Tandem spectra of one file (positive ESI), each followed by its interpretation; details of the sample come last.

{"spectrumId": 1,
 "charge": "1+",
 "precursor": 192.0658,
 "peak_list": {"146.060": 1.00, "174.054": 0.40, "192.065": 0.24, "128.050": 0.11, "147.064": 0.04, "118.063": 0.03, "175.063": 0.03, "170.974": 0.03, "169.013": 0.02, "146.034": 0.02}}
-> Neutral losses: H2O (water) to 174.054, CH2O2 (formic acid (or H2O + CO)) to 146.060. Level 3: C10H9NO3 | [M+H]+ | (2-oxo-2,3-dihydro-1H-indol-3-yl)acetic acid or isomer | O=C(O)CC1C(=O)Nc2ccccc21 The spectrum does not separate it from O=C(O)Cc1c(O)[nH]c2ccccc12. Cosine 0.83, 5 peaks. Eluted at 2.2 min.

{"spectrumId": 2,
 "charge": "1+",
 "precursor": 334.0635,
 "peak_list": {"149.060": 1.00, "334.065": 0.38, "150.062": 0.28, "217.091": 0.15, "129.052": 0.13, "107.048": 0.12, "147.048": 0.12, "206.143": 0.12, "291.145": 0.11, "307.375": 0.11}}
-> The ion is best explained as C15H13FN3O3S+. Eluted at 2.7 min.

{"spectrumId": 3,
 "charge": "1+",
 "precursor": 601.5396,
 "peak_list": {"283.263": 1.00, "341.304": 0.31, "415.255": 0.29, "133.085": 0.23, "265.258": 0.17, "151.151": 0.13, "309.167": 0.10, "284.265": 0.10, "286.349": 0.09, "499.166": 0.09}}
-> Assigned ions: 341.304 C21H41O3+, 283.263 C18H35O2+. Ion formula C36H73O6+; adduct and structure open. Estimated probability 0.93. Eluted at 6.3 min.

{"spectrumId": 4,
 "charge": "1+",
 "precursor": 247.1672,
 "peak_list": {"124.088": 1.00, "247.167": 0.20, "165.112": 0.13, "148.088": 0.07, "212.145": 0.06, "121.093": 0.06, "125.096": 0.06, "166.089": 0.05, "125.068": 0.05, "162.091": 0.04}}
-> Fragments: 165.112 C8H13N4+, 148.088 C8H10N3+, 124.088 C6H10N3+. Ion formula C12H19N6+; adduct and structure open. Estimated probability 0.98. Eluted at 8.0 min.

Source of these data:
Species: Homo sapiens
Mass spectrometer: impact
Study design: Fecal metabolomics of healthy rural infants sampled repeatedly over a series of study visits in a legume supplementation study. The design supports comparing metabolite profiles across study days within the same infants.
Run details: method: C18 reverse phase, ESI positive, Maxis Impact HD; material: feces; extract: ethanol-water (9:1); clinical group: healthy; time: day 6
Study: Malawi Legume Study
